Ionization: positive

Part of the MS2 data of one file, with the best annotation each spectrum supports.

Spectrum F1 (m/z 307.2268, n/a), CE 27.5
vs [>50%]: 81.071 [C6H9+] 275.201 [C18H27O2+]. s [20-50%]: 67.055 [C5H7+] 79.055 [C6H7+] 93.070 [C7H9+] 95.086 [C7H11+] 109.065 [C7H9O+]. m [5-20%]: 55.055 [C4H7+] 69.071 [C5H9+] 81.034 [C5H5O+] 83.086 [C6H11+] 91.055 [C7H7+] 95.050 [C6H7O+] 97.065 [C6H9O+] 105.070 [C8H9+] 107.049 [C7H7O+] 107.086 [C8H11+] 109.101 [C8H13+] 119.086 [C9H11+] 121.101 [C9H13+] 123.081 [C8H11O+] 123.117 [C9H15+] 131.086 [C10H11+] 133.101 [C10H13+] 135.117 [C10H15+] 145.101 [C11H13+] 147.117 [C11H15+] 149.096 [C10H13O+] 149.132 [C11H17+] 159.117 [C12H15+] 163.112 [C11H15O+] 165.127 [C11H17O+] 173.132 [C13H17+] 247.205 257.190 [C18H25O+] 307.228 [precursor].
Interpretation: The ion is C19H31O3+. Confidence 1.00.

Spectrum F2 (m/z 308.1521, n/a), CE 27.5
vs [>50%]: 70.041. s [20-50%]: 308.152 [precursor]. m [5-20%]: 125.015 [C7H6Cl+ chlorobenzyl]. w [<5%]: 290.284.
Interpretation: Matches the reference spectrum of Tebuconazole. Formula C16H22ClN3O, ion [M+H]+, structure CC(C)(C)C(O)(CCc1ccc(Cl)cc1)Cn1cncn1.

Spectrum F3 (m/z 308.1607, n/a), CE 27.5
vs [>50%]: 115.087 [C5H11N2O+] 120.081 [C8H10N+] 166.086 [C9H12NO2+]. s [20-50%]: 84.081 [C5H10N+] 143.082 [C6H11N2O2+] 147.044 [C9H7O2+]. m [5-20%]: 70.066 [C4H8N+] 72.082 [C4H10N+] 86.097 [C5H12N+] 91.055 [C7H7+] 110.072 [C5H8N3+] 119.050 [C8H7O+] 129.102 [C6H13N2O+] 163.039 [C9H7O3+] 237.123 [C12H17N2O3+]. w [<5%]: 263.070.
Interpretation: Ion C15H22N3O4+, likely [M+H]+ of C15H21N3O4; structure open. Confidence 0.97.

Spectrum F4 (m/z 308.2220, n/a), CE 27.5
vs [>50%]: 137.060 [C8H9O2+]. m [5-20%]: 122.036.
Interpretation: Dihydrocapsaicin, C18H29NO3, [M+H]+, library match (level 2). SMILES COc1cc(CNC(=O)CCCCCCC(C)C)ccc1O Ambiguous: n-vanillyldecanamide (CCCCCCCCCC(=O)NCc1ccc(O)c(OC)c1) fits too.

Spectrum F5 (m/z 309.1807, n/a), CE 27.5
vs [>50%]: 136.076 [C8H10NO+]. s [20-50%]: 86.097 [C5H12N+] 91.055 [C7H7+] 146.118 [C7H16NO2+]. m [5-20%]: 119.049 [C8H7O+]. w [<5%]: 147.044 [C9H7O2+].
Interpretation: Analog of H-Tyr-Leu-OH (CC(C)CC(NC(=O)C(N)Cc1ccc(O)cc1)C(=O)O); mass difference +14.0157, +CH2. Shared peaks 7, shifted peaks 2. That gives C16H24N2O4 ([M+H]+). Suggests one more CH2 (methylated form or homolog). Treat the relationship as a lead only.

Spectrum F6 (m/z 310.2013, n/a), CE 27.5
vs [>50%]: 58.066 [C3H8N+]. m [5-20%]: 310.201 [precursor].
Interpretation: The ion is C17H28NO4+. Confidence 0.99.
Structure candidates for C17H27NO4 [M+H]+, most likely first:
  0.13 CC1=CCCC2(C)OC2C2OC(=O)C(CN(C)C)C2C(O)C1
  0.07 CC1=CC(O)C2C(C=C(C)C(O)CC1)OC(=O)C2CN(C)C
  0.80 not listed

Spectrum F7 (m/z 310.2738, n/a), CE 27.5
vs [>50%]: 128.107 [C7H14NO+]. s [20-50%]: 310.274 [precursor]. m [5-20%]: 110.097 [C7H12N+].
Interpretation: The ion is C19H36NO2+. Confidence 0.99.

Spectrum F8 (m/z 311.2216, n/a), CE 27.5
vs [>50%]: 55.055 [C4H7+] 79.055 [C6H7+] 81.071 [C6H9+] 107.086 [C8H11+] 125.096 [C8H13O+] 275.201 [C18H27O2+]. s [20-50%]: 55.019 [C3H3O+] 67.055 [C5H7+] 69.071 [C5H9+] 83.050 [C5H7O+] 83.086 [C6H11+] 91.055 [C7H7+] 93.071 [C7H9+] 95.086 [C7H11+] 97.065 [C6H9O+] 97.102 [C7H13+] 105.070 [C8H9+] 189.112 [C9H17O4+] 293.211 [C18H29O3+]. m [5-20%]: 71.050 [C4H7O+] 95.050 [C6H7O+] 109.065 [C7H9O+] 109.102 [C8H13+] 113.060 [C6H9O2+] 119.086 [C9H11+] 121.102 [C9H13+] 131.086 [C10H11+] 133.101 [C10H13+] 135.117 [C10H15+] 145.101 [C11H13+] 147.117 [C11H15+] 149.096 [C10H13O+] 153.128 [C10H17O+] 163.111 [C11H15O+] 177.128 [C12H17O+] 223.133 [C13H19O3+].
Interpretation: The ion is C18H31O4+. Confidence 1.00.

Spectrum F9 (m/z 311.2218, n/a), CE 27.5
vs [>50%]: 67.055 [C5H7+] 69.071 [C5H9+] 91.055 [C7H7+] 105.070 [C8H9+] 109.101 [C8H13+] 181.050 275.201 [C18H27O2+]. s [20-50%]: 55.055 [C4H7+] 72.082 79.056 81.071 [C6H9+] 93.070 [C7H9+] 95.086 [C7H11+] 202.252.
Interpretation: The ion is C18H31O4+. Confidence 0.99.

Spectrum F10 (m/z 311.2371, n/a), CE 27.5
vs [>50%]: 67.055 [C5H7+] 69.071 [C5H9+] 81.071 [C6H9+] 93.070 [C7H9+] 95.050 [C6H7O+] 95.086 [C7H11+] 105.070 [C8H9+] 107.086 [C8H11+] 119.086 [C9H11+] 121.101 [C9H13+] 209.117 237.112. s [20-50%]: 55.055 [C4H7+] 57.071 [C4H9+] 79.055 [C6H7+] 83.086 [C6H11+] 91.055 [C7H7+] 97.065 [C6H9O+] 109.101 [C8H13+] 121.065 [C8H9O+] 123.117 [C9H15+] 131.085 [C10H11+] 133.102 [C10H13+] 135.044 135.117 [C10H15+] 145.102 [C11H13+] 147.117 [C11H15+] 157.101 [C12H13+] 159.117 [C12H15+] 161.096 [C11H13O+] 177.164 [C13H21+] 189.164 [C14H21+] 311.236 [precursor]. m [5-20%]: 111.045 117.070 [C9H9+] 135.081 [C9H11O+].
Interpretation: The ion is C22H31O+. Confidence 0.99.
Structure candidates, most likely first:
  0.07 Desogestrel, C#CC1(O)CCC2C3CCC4=CCCCC4C3C(=C)CC21CC as [M+H]+
  0.07 CC(C=CC=C(C)C1=CC2=C(C)CCCC2(C)CCC1)=CC=O as [M+H]+
  0.06 CC(C=CC=C(C)C1=CC2=C(CCC1)CCCC2(C)C)=CC=O as [M+H]+
  0.04 CC12Cc3cocc3CC1CCC1C2CCC2(C)C1CCC2(C)O as [M+H-H2O]+
  0.76 not listed

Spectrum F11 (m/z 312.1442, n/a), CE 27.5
vs [>50%]: 196.061 [C9H10NO4+] 294.133 [C15H20NO5+]. m [5-20%]: 58.066 [C3H8N+] 91.055 [C7H7+] 105.070 [C8H9+] 120.081 [C8H10N+] 133.101 [C10H13+] 136.076 [C8H10NO+] 142.123 [C8H16NO+] 152.034 [C7H6NO3+] 152.071 [C8H10NO2+] 178.050 [C9H8NO3+] 180.065 [C9H10NO3+] 224.055 [C10H10NO5+] 312.145 [precursor]. w [<5%]: 72.081 [C4H10N+] 108.045 [C6H6NO+] 110.060 [C6H8NO+] 128.107 [C7H14NO+] 131.086 [C10H11+] 159.080 [C11H11O+] 198.076 [C9H12NO4+] 295.137.
Interpretation: Ion C15H22NO6+, likely [M+H]+ of C15H21NO6; structure open. Confidence 0.76.
Structure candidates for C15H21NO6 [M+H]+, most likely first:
  0.21 Domoic acid, CC(=CC=CC(C)C(=O)O)C1CNC(C(=O)O)C1CC(=O)O
  0.79 not listed

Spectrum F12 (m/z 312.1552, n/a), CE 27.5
vs [>50%]: 181.049 [C9H9O4+ from *C(=O)c1cc(OC)c(O)c(OC)c1] 312.155 [precursor]. s [20-50%]: 72.082 [C4H10N+] 97.077 [C5H9N2+] 114.103 [C5H12N3+ from *CCCCNC(=N)N] 128.107. m [5-20%]: 110.097 132.113 [C5H14N3O+ from *OCCCCNC(=N)N]. w [<5%]: 55.030 [C2H3N2+].
Interpretation: [M+H]+ of Leonurine (C14H21N3O5); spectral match. COc1cc(C(=O)OCCCCNC(=N)N)cc(OC)c1O

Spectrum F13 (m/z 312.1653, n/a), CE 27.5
vs [>50%]: 85.029 [C4H5O2+]. s [20-50%]: 97.029 [C5H5O2+] 127.039 [C6H7O3+] 145.050 [C6H9O4+]. m [5-20%]: 61.029 [C2H5O2+] 69.034 [C4H5O+] 69.071 [C5H9+] 70.066 72.082 81.034 [C5H5O+] 87.081 [C5H11O+] 91.039 [C3H7O3+] 109.029 [C6H5O2+] 163.060 [C6H11O5+] 181.050 [C9H9O4+]. w [<5%]: 55.019 [C3H3O+] 57.034 [C3H5O+] 87.045 [C4H7O2+] 110.072 114.103 294.206.
Interpretation: Ion C12H26NO8+, likely [M+NH4]+ of C12H22O8; structure open. Confidence 0.96.

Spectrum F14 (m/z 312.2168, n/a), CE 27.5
vs [>50%]: 128.107 [C7H14NO+]. s [20-50%]: 312.219 [precursor]. m [5-20%]: 72.082 [C4H10N+] 110.097 [C7H12N+] 114.103 181.049.
Interpretation: The ion is C17H30NO4+. Confidence 0.95.
Structure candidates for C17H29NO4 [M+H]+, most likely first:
  0.10 10-(1-azabicyclo[2.2.2]octan-3-yloxy)-10-oxodecanoic acid, O=C(O)CCCCCCCCC(=O)OC1CN2CCC1CC2
  0.90 not listed

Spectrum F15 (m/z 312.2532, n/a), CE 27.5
vs [>50%]: 312.253 [precursor]. m [5-20%]: 110.097 [C7H12N+] 122.097 [C8H12N+] 128.107 [C7H14NO+] 140.107 [C8H14NO+] 294.243 [C18H32NO2+]. w [<5%]: 55.019 [C3H3O+] 55.055 [C4H7+] 67.055 [C5H7+] 69.002 69.007 69.071 [C5H9+] 70.066 [C4H8N+] 72.082 [C4H10N+] 79.055 [C6H7+] 80.050 [C5H6N+] 81.071 [C6H9+] 82.066 [C5H8N+] 83.050 [C5H7O+] 86.097 [C5H12N+] 91.055 [C7H7+] 93.070 [C7H9+] 94.066 [C6H8N+] 95.086 [C7H11+] 96.081 [C6H10N+] 97.065 [C6H9O+] 100.112 [C6H14N+] 105.070 [C8H9+] 108.081 [C7H10N+] 120.081 [C8H10N+] 134.096 [C9H12N+] 136.112 [C9H14N+] 146.097 [C10H12N+] 152.107 [C9H14NO+] 236.201 [C15H26NO+] 276.232 [C18H30NO+].
Interpretation: The ion is C18H34NO3+. Confidence 0.99.

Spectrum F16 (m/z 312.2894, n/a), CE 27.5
vs [>50%]: 128.107 [C7H14NO+]. s [20-50%]: 312.290 [precursor]. m [5-20%]: 110.097 [C7H12N+].
Interpretation: Ion C19H38NO2+, likely [M+H]+ of C19H37NO2; structure open. Confidence 0.87.

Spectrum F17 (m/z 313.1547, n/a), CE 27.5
vs [>50%]: 120.081 [C8H10N+]. m [5-20%]: 103.055 [C8H7+].
Interpretation: Phe-Phe, NC(Cc1ccccc1)C(=O)NC(Cc1ccccc1)C(=O)O or a close isomer (C18H20N2O3, [M+H]+). Confidence 0.96.
Structure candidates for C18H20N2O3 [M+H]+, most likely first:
  0.96 Phe-Phe, NC(Cc1ccccc1)C(=O)NC(Cc1ccccc1)C(=O)O
  0.04 not listed

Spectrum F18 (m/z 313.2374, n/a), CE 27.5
vs [>50%]: 55.055 [C4H7+] 57.071 [C4H9+] 67.055 [C5H7+] 71.086 [C5H11+] 81.071 [C6H9+] 95.086 [C7H11+] 111.081 [C7H11O+] 277.216 [C18H29O2+] 295.227 [C18H31O3+]. s [20-50%]: 69.071 [C5H9+] 71.050 [C4H7O+] 79.055 [C6H7+] 83.086 [C6H11+] 91.055 [C7H7+] 93.070 [C7H9+] 99.081 [C6H11O+] 105.070 [C8H9+] 119.086 [C9H11+] 121.101 [C9H13+] 133.102 [C10H13+] 143.093 163.112 [C11H15O+].
Interpretation: The ion is C18H33O4+. Confidence 1.00.
Structure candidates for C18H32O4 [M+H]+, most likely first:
  0.08 CCCCCC(=O)CCCC(=O)CCCCCCCC(=O)O (in silico)
  0.92 not listed
